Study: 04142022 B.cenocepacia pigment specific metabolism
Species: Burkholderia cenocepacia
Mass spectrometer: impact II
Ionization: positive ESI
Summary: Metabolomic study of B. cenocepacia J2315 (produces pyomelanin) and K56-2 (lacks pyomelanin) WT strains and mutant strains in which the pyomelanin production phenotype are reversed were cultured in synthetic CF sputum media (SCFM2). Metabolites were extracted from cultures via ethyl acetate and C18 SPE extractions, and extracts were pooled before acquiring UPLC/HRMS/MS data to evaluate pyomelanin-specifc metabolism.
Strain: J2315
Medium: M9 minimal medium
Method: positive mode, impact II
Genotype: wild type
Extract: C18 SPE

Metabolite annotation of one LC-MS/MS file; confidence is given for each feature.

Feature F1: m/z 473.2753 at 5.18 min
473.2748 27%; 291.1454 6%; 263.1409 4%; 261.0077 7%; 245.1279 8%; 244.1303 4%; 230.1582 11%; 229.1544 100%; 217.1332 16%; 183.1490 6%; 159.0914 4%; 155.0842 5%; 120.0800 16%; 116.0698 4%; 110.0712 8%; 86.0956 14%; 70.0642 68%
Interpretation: Likely formula C25H36N4O5 ([M+H]+, ion C25H37N4O5+). Class: Polypeptides.
Peak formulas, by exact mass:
473.2748 precursor
245.1279 C14H17N2O2+
229.1544 C11H21N2O3+
217.1332 C13H17N2O+
183.1490 C10H19N2O+
155.0842 C12H11+
120.0800 C8H10N+
110.0712 C5H8N3+
86.0956 C5H12N+
70.0642 C4H8N+
Candidates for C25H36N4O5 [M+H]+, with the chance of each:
0.16 CCC(C)C(NC(=O)C1CCCN1C(=O)C(Cc1ccccc1)NC(=O)C1CCCN1)C(=O)O (in silico)
0.05 CC(C)CC(NC(=O)C1CCCN1C(=O)C(Cc1ccccc1)NC(=O)C1CCCN1)C(=O)O (in silico)
0.79 other

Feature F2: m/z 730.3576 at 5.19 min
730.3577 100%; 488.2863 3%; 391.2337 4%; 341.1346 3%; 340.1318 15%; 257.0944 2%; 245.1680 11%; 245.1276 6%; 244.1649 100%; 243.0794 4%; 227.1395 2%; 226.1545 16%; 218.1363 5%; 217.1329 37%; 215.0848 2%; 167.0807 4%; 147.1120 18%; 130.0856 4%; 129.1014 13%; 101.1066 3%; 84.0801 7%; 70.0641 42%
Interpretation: Likely formula C35H51N7O8S ([M+H]+, ion C35H52N7O8S+). Class: Carboxylic acids and derivatives.
Peak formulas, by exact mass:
730.3577 precursor
245.1276 C14H17N2O2+
244.1649 C11H22N3O3+
226.1545 C11H20N3O2+
217.1329 C13H17N2O+
167.0807 C8H11N2O2+
147.1120 C6H15N2O2+
130.0856 C6H12NO2+
129.1014 C6H13N2O+
84.0801 C5H10N+
70.0641 C4H8N+

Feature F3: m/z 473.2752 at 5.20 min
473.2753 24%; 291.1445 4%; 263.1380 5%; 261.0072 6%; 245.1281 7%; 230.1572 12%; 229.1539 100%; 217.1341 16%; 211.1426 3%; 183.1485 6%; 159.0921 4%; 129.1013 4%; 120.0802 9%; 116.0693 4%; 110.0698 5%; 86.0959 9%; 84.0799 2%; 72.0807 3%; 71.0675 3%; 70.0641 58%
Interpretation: Likely formula C25H36N4O5 ([M+H]+, ion C25H37N4O5+). Class: Polypeptides.
Peak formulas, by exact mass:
473.2753 precursor
263.1380 C14H19N2O3+
245.1281 C14H17N2O2+
229.1539 C11H21N2O3+
183.1485 C10H19N2O+
120.0802 C8H10N+
116.0693 C5H10NO2+
86.0959 C5H12N+
70.0641 C4H8N+
Candidates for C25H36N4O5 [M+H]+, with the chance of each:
0.16 CCC(C)C(NC(=O)C1CCCN1C(=O)C(Cc1ccccc1)NC(=O)C1CCCN1)C(=O)O (in silico)
0.05 CC(C)CC(NC(=O)C1CCCN1C(=O)C(Cc1ccccc1)NC(=O)C1CCCN1)C(=O)O (in silico)
0.79 other

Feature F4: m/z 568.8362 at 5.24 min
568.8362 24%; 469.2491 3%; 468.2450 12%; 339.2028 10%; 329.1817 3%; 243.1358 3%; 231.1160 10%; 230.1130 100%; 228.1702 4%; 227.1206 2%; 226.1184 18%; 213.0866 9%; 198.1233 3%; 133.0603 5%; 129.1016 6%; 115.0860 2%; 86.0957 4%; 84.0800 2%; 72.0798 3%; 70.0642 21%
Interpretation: Unknown.

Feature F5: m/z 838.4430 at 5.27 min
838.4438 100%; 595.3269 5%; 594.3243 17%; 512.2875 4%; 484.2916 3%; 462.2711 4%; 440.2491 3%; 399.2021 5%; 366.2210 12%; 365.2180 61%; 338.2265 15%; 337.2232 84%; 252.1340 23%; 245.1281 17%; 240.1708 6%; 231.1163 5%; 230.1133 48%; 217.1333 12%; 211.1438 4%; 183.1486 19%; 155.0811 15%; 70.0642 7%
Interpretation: Likely formula C41H59N9O10 ([M+H]+, ion C41H60N9O10+). Class: Peptidomimetics.
Peak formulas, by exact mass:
838.4438 precursor
252.1340 C12H18N3O3+
245.1281 C14H17N2O2+
217.1333 C13H17N2O+
211.1438 C11H19N2O2+
183.1486 C10H19N2O+
155.0811 C7H11N2O2+
70.0642 C4H8N+
Candidates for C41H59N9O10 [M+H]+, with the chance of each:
0.43 CCC(C)C(NC(=O)C1CCCN1C(=O)CNC(=O)C1CCCN1C(=O)C(Cc1ccccc1)NC(=O)C1CCCN1)C(=O)N1CCCC1C(=O)NC(CC(N)=O)C(=O)O
0.03 CC(C)CC(NC(=O)C1CCCN1C(=O)CNC(=O)C1CCCN1C(=O)C(Cc1ccccc1)NC(=O)C1CCCN1)C(=O)N1CCCC1C(=O)NC(CC(N)=O)C(=O)O (in silico)
0.54 other

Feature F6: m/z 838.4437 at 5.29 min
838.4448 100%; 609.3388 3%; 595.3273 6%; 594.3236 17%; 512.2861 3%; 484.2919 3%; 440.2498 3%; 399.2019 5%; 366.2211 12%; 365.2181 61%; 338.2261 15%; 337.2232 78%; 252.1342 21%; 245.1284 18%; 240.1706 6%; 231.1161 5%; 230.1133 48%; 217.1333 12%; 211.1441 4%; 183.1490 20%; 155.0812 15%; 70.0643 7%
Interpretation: Likely formula C41H59N9O10 ([M+H]+, ion C41H60N9O10+). Class: Peptidomimetics.
Peak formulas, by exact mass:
838.4448 precursor
245.1284 C14H17N2O2+
240.1706 C12H22N3O2+
217.1333 C13H17N2O+
211.1441 C11H19N2O2+
183.1490 C10H19N2O+
155.0812 C7H11N2O2+
70.0643 C4H8N+
Candidates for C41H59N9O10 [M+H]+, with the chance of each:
0.43 CCC(C)C(NC(=O)C1CCCN1C(=O)CNC(=O)C1CCCN1C(=O)C(Cc1ccccc1)NC(=O)C1CCCN1)C(=O)N1CCCC1C(=O)NC(CC(N)=O)C(=O)O
0.03 CC(C)CC(NC(=O)C1CCCN1C(=O)CNC(=O)C1CCCN1C(=O)C(Cc1ccccc1)NC(=O)C1CCCN1)C(=O)N1CCCC1C(=O)NC(CC(N)=O)C(=O)O (in silico)
0.54 other

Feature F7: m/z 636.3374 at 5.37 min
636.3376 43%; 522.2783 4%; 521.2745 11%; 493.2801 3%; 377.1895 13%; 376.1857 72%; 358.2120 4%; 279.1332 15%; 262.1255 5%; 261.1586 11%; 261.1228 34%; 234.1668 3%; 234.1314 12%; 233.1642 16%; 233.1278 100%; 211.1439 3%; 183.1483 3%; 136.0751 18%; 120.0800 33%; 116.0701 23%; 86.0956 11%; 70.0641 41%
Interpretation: Likely formula C34H45N5O7 ([M+H]+, ion C34H46N5O7+).
Peak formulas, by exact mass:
636.3376 precursor
521.2745 C29H37N4O5+
376.1857 C19H26N3O5+
358.2120 C20H28N3O3+
279.1332 C14H19N2O4+
261.1586 C15H21N2O2+
261.1228 C14H17N2O3+
233.1642 C14H21N2O+
233.1278 C13H17N2O2+
136.0751 C8H10NO+
120.0800 C8H10N+
116.0701 C5H10NO2+
86.0956 C5H12N+
70.0641 C4H8N+
Candidates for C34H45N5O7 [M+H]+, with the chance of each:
0.07 CCC(C)C(NC(=O)C(N)Cc1ccccc1)C(=O)N1CCCC1C(=O)NC(Cc1ccc(O)cc1)C(=O)N1CCCC1C(=O)O (in silico)
0.03 CC(C)CC(NC(=O)C(N)Cc1ccccc1)C(=O)N1CCCC1C(=O)NC(Cc1ccc(O)cc1)C(=O)N1CCCC1C(=O)O (in silico)
0.90 other

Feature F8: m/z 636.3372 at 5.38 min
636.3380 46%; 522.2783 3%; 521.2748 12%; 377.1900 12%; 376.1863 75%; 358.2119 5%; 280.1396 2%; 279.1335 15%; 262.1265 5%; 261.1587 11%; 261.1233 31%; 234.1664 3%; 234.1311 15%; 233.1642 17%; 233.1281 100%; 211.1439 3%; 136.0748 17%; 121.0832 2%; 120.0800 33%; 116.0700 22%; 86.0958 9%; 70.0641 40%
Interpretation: Likely formula C34H45N5O7 ([M+H]+, ion C34H46N5O7+).
Peak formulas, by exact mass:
636.3380 precursor
521.2748 C29H37N4O5+
358.2119 C20H28N3O3+
279.1335 C14H19N2O4+
261.1587 C15H21N2O2+
261.1233 C14H17N2O3+
233.1642 C14H21N2O+
233.1281 C13H17N2O2+
136.0748 C8H10NO+
120.0800 C8H10N+
116.0700 C5H10NO2+
86.0958 C5H12N+
70.0641 C4H8N+
Candidates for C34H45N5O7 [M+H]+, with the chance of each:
0.07 CCC(C)C(NC(=O)C(N)Cc1ccccc1)C(=O)N1CCCC1C(=O)NC(Cc1ccc(O)cc1)C(=O)N1CCCC1C(=O)O (in silico)
0.03 CC(C)CC(NC(=O)C(N)Cc1ccccc1)C(=O)N1CCCC1C(=O)NC(Cc1ccc(O)cc1)C(=O)N1CCCC1C(=O)O (in silico)
0.90 other

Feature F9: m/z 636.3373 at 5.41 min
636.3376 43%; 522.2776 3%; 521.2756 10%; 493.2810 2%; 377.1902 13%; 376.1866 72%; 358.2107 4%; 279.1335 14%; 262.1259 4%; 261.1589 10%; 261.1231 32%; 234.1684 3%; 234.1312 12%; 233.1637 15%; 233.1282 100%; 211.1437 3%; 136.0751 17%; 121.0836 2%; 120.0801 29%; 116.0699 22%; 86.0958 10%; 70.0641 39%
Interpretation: Likely formula C34H45N5O7 ([M+H]+, ion C34H46N5O7+).
Peak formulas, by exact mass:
636.3376 precursor
358.2107 C20H28N3O3+
279.1335 C14H19N2O4+
261.1589 C15H21N2O2+
261.1231 C14H17N2O3+
233.1637 C14H21N2O+
233.1282 C13H17N2O2+
136.0751 C8H10NO+
120.0801 C8H10N+
116.0699 C5H10NO2+
86.0958 C5H12N+
70.0641 C4H8N+
Candidates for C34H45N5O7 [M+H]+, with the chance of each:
0.07 CCC(C)C(NC(=O)C(N)Cc1ccccc1)C(=O)N1CCCC1C(=O)NC(Cc1ccc(O)cc1)C(=O)N1CCCC1C(=O)O (in silico)
0.03 CC(C)CC(NC(=O)C(N)Cc1ccccc1)C(=O)N1CCCC1C(=O)NC(Cc1ccc(O)cc1)C(=O)N1CCCC1C(=O)O (in silico)
0.90 other

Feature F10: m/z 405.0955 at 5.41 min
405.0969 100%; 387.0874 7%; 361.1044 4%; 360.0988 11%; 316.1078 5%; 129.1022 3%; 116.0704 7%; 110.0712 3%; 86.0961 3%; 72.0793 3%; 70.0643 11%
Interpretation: Level 4: C15H14FN8O3P | [M+H]+.
Peak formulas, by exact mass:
405.0969 precursor
70.0643 C4H8N+

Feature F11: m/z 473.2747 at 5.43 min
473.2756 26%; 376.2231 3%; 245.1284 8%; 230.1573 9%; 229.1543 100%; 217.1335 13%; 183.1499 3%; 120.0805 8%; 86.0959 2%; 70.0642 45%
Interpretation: Ion formula C25H37N4O5+; adduct and structure open. Class: Polypeptides.
Peak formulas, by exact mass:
473.2756 precursor
245.1284 C14H17N2O2+
229.1543 C11H21N2O3+
217.1335 C13H17N2O+
120.0805 C8H10N+
70.0642 C4H8N+

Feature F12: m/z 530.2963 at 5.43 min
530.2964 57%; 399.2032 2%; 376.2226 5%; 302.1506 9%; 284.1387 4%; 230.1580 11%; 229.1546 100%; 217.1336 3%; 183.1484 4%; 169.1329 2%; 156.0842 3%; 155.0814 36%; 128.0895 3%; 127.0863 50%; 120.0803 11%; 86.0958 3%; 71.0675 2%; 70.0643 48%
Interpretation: Likely formula C27H39N5O6 ([M+H]+, ion C27H40N5O6+). Class: Polypeptides.
Peak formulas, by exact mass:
530.2964 precursor
376.2226 C20H30N3O4+
229.1546 C11H21N2O3+
183.1484 C10H19N2O+
155.0814 C7H11N2O2+
127.0863 C6H11N2O+
120.0803 C8H10N+
70.0643 C4H8N+
Candidates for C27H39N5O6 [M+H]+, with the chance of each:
0.49 CCC(C)C(NC(=O)C1CCCN1C(=O)C(Cc1ccccc1)NC(=O)C1CCCN1C(=O)CN)C(=O)O
0.21 CC(C)CC(NC(=O)C1CCCN1C(=O)C(Cc1ccccc1)NC(=O)C1CCCN1C(=O)CN)C(=O)O
0.30 other

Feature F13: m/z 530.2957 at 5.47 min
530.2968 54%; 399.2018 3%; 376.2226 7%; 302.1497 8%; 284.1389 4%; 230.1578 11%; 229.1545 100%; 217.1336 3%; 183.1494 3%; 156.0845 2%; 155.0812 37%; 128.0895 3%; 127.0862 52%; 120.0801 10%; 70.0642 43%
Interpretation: Likely formula C27H39N5O6 ([M+H]+, ion C27H40N5O6+). Class: Polypeptides.
Peak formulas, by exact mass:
530.2968 precursor
376.2226 C20H30N3O4+
229.1545 C11H21N2O3+
155.0812 C7H11N2O2+
127.0862 C6H11N2O+
120.0801 C8H10N+
70.0642 C4H8N+
Candidates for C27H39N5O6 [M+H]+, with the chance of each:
0.49 CCC(C)C(NC(=O)C1CCCN1C(=O)C(Cc1ccccc1)NC(=O)C1CCCN1C(=O)CN)C(=O)O
0.21 CC(C)CC(NC(=O)C1CCCN1C(=O)C(Cc1ccccc1)NC(=O)C1CCCN1C(=O)CN)C(=O)O
0.30 other

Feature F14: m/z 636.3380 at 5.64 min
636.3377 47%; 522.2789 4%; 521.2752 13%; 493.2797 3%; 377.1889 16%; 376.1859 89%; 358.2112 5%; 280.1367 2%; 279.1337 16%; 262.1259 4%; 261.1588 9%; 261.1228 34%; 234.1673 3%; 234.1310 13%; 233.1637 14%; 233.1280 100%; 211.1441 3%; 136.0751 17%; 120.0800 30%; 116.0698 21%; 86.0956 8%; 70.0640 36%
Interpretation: Likely formula C34H45N5O7 ([M+H]+, ion C34H46N5O7+).
Peak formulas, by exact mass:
636.3377 precursor
376.1859 C19H26N3O5+
358.2112 C20H28N3O3+
279.1337 C14H19N2O4+
261.1588 C15H21N2O2+
261.1228 C14H17N2O3+
233.1637 C14H21N2O+
233.1280 C13H17N2O2+
136.0751 C8H10NO+
120.0800 C8H10N+
116.0698 C5H10NO2+
86.0956 C5H12N+
70.0640 C4H8N+
Candidates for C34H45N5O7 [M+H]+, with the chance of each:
0.07 CCC(C)C(NC(=O)C(N)Cc1ccccc1)C(=O)N1CCCC1C(=O)NC(Cc1ccc(O)cc1)C(=O)N1CCCC1C(=O)O (in silico)
0.03 CC(C)CC(NC(=O)C(N)Cc1ccccc1)C(=O)N1CCCC1C(=O)NC(Cc1ccc(O)cc1)C(=O)N1CCCC1C(=O)O (in silico)
0.90 other

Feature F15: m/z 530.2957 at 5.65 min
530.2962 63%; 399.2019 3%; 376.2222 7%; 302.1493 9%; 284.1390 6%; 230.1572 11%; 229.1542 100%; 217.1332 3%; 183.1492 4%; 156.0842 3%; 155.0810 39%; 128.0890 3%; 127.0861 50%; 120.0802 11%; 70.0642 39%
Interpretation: Likely formula C27H39N5O6 ([M+H]+, ion C27H40N5O6+). Class: Polypeptides.
Peak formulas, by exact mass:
530.2962 precursor
376.2222 C20H30N3O4+
302.1493 C16H20N3O3+
284.1390 C16H18N3O2+
229.1542 C11H21N2O3+
155.0810 C7H11N2O2+
127.0861 C6H11N2O+
120.0802 C8H10N+
70.0642 C4H8N+
Candidates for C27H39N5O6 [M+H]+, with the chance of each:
0.49 CCC(C)C(NC(=O)C1CCCN1C(=O)C(Cc1ccccc1)NC(=O)C1CCCN1C(=O)CN)C(=O)O
0.21 CC(C)CC(NC(=O)C1CCCN1C(=O)C(Cc1ccccc1)NC(=O)C1CCCN1C(=O)CN)C(=O)O
0.30 other

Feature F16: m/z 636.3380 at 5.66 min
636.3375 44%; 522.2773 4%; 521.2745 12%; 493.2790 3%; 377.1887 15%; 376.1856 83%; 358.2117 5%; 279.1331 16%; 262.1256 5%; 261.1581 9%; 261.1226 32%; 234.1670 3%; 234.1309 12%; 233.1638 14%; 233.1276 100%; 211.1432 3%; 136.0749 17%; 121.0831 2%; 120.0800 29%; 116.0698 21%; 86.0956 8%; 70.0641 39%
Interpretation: Likely formula C34H45N5O7 ([M+H]+, ion C34H46N5O7+).
Peak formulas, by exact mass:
636.3375 precursor
521.2745 C29H37N4O5+
376.1856 C19H26N3O5+
358.2117 C20H28N3O3+
279.1331 C14H19N2O4+
261.1581 C15H21N2O2+
261.1226 C14H17N2O3+
233.1638 C14H21N2O+
233.1276 C13H17N2O2+
136.0749 C8H10NO+
120.0800 C8H10N+
116.0698 C5H10NO2+
86.0956 C5H12N+
70.0641 C4H8N+
Candidates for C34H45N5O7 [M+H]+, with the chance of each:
0.07 CCC(C)C(NC(=O)C(N)Cc1ccccc1)C(=O)N1CCCC1C(=O)NC(Cc1ccc(O)cc1)C(=O)N1CCCC1C(=O)O (in silico)
0.03 CC(C)CC(NC(=O)C(N)Cc1ccccc1)C(=O)N1CCCC1C(=O)NC(Cc1ccc(O)cc1)C(=O)N1CCCC1C(=O)O (in silico)
0.90 other

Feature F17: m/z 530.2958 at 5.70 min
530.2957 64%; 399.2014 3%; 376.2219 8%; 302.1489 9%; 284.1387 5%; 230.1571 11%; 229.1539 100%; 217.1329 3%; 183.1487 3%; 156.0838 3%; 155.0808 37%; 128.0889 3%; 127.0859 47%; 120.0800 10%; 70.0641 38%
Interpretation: Likely formula C27H39N5O6 ([M+H]+, ion C27H40N5O6+). Class: Polypeptides.
Peak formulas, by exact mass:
530.2957 precursor
376.2219 C20H30N3O4+
302.1489 C16H20N3O3+
284.1387 C16H18N3O2+
229.1539 C11H21N2O3+
155.0808 C7H11N2O2+
127.0859 C6H11N2O+
120.0800 C8H10N+
70.0641 C4H8N+
Candidates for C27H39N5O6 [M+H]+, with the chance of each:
0.49 CCC(C)C(NC(=O)C1CCCN1C(=O)C(Cc1ccccc1)NC(=O)C1CCCN1C(=O)CN)C(=O)O
0.21 CC(C)CC(NC(=O)C1CCCN1C(=O)C(Cc1ccccc1)NC(=O)C1CCCN1C(=O)CN)C(=O)O
0.30 other

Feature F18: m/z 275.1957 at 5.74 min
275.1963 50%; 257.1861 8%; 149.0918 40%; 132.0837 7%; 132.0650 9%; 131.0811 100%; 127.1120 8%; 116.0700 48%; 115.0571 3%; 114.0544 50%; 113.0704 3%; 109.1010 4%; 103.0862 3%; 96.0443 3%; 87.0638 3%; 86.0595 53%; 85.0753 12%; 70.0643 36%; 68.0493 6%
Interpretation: Likely formula C13H26N2O4 ([M+H]+, ion C13H27N2O4+). Class: Carboxylic acids and derivatives.
Peak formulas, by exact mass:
275.1963 precursor
149.0918 C5H13N2O3+
132.0650 C5H10NO3+
131.0811 C5H11N2O2+
127.1120 C8H15O+
116.0700 C5H10NO2+
114.0544 C5H8NO2+
109.1010 C8H13+
86.0595 C4H8NO+
85.0753 C4H9N2+
70.0643 C4H8N+
68.0493 C4H6N+
Candidates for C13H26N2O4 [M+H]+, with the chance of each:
0.13 CCCCCCCC(=O)N(O)CCCC(N)C(=O)O (in silico)
0.87 other

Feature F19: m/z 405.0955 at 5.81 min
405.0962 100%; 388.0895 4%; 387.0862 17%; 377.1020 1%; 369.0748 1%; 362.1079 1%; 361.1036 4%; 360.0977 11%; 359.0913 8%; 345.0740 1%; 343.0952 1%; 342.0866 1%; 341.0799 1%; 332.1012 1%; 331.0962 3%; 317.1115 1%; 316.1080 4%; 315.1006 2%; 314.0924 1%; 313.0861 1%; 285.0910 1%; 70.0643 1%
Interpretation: Ion formula C23H17O7+; adduct and structure open.
Peak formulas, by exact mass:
405.0962 precursor
387.0862 C23H15O6+ (H2O lost)
377.1020 C22H17O6+ (CO lost)
369.0748 C23H13O5+ (2 H2O lost)
360.0977 C22H16O5+•
359.0913 C22H15O5+ (CH2O2 lost)
343.0952 C22H15O4+ (CH2O3 lost)
341.0799 C22H13O4+ (CH2O2 + H2O lost)
331.0962 C21H15O4+ (C2H2O3 lost)
316.1080 C21H16O3+•
315.1006 C21H15O3+ (C2H2O4 lost)
285.0910 C20H13O2+

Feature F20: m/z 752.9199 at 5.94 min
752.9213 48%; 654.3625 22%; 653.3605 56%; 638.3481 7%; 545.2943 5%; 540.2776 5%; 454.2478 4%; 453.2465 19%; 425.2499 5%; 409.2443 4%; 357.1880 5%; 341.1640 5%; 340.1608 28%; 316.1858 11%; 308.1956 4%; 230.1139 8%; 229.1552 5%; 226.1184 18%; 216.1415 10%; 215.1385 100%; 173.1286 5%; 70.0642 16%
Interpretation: Not annotated.

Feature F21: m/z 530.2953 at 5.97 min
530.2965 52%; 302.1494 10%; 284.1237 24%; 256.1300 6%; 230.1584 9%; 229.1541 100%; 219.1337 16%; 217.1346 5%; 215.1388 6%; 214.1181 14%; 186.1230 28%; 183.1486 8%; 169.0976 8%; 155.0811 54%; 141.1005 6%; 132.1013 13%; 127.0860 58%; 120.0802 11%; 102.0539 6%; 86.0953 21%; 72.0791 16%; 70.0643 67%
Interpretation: Likely formula C27H39N5O6 ([M+H]+, ion C27H40N5O6+). Class: Polypeptides.
Peak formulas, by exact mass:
530.2965 precursor
302.1494 C16H20N3O3+
284.1237 C12H18N3O5+
229.1541 C11H21N2O3+
219.1337 C9H19N2O4+
215.1388 C10H19N2O3+
214.1181 C9H16N3O3+
186.1230 C8H16N3O2+
183.1486 C10H19N2O+
155.0811 C7H11N2O2+
132.1013 C6H14NO2+
127.0860 C6H11N2O+
120.0802 C8H10N+
102.0539 C4H8NO2+
86.0953 C5H12N+
70.0643 C4H8N+
Candidates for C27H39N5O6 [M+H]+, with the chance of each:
0.49 CCC(C)C(NC(=O)C1CCCN1C(=O)C(Cc1ccccc1)NC(=O)C1CCCN1C(=O)CN)C(=O)O
0.21 CC(C)CC(NC(=O)C1CCCN1C(=O)C(Cc1ccccc1)NC(=O)C1CCCN1C(=O)CN)C(=O)O
0.30 other

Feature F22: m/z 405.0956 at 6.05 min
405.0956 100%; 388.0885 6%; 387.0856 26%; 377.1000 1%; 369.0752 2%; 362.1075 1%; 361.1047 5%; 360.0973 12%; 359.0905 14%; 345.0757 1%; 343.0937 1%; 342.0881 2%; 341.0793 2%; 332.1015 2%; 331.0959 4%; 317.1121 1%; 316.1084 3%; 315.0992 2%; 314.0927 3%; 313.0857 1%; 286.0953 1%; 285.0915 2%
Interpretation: Ion formula C23H17O7+; adduct and structure open.
Peak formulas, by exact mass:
405.0956 precursor
387.0856 C23H15O6+ (H2O lost)
369.0752 C23H13O5+ (2 H2O lost)
361.1047 C22H17O5+ (CO2 lost)
360.0973 C22H16O5+•
359.0905 C22H15O5+ (CH2O2 lost)
343.0937 C22H15O4+ (CH2O3 lost)
341.0793 C22H13O4+ (CH2O2 + H2O lost)
331.0959 C21H15O4+ (C2H2O3 lost)
316.1084 C21H16O3+•
315.0992 C21H15O3+ (C2H2O4 lost)
314.0927 C21H14O3+•
313.0857 C21H13O3+ (C2H4O4 lost)

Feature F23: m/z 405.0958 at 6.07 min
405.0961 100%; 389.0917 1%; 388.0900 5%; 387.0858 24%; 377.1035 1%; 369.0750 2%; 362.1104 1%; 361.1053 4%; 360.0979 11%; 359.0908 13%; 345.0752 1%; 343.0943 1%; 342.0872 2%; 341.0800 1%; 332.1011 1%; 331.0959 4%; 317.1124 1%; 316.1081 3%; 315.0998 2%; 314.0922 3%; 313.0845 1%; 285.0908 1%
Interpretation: Ion formula C23H17O7+; adduct and structure open.
Peak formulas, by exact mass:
405.0961 precursor
387.0858 C23H15O6+ (H2O lost)
369.0750 C23H13O5+ (2 H2O lost)
361.1053 C22H17O5+ (CO2 lost)
360.0979 C22H16O5+•
359.0908 C22H15O5+ (CH2O2 lost)
345.0752 C21H13O5+ (C2H4O2 lost)
343.0943 C22H15O4+ (CH2O3 lost)
341.0800 C22H13O4+ (CH2O2 + H2O lost)
331.0959 C21H15O4+ (C2H2O3 lost)
316.1081 C21H16O3+•
315.0998 C21H15O3+ (C2H2O4 lost)
314.0922 C21H14O3+•
313.0845 C21H13O3+ (C2H4O4 lost)
285.0908 C20H13O2+

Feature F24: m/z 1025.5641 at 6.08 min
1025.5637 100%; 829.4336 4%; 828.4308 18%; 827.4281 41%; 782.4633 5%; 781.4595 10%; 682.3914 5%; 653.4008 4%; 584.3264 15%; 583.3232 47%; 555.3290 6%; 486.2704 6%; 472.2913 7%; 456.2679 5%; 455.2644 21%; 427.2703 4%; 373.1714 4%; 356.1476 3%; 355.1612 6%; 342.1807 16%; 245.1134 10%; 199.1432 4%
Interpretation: Unknown.

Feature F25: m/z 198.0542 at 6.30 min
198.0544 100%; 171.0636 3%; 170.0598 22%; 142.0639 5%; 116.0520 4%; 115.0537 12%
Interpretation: Likely formula C12H7NO2 ([M+H]+, ion C12H8NO2+).
Peak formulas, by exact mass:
198.0544 precursor
170.0598 C11H8NO+ (CO lost)
142.0639 C10H8N+ (C2O2 lost)
115.0537 C9H7+ (C3HNO2 lost)
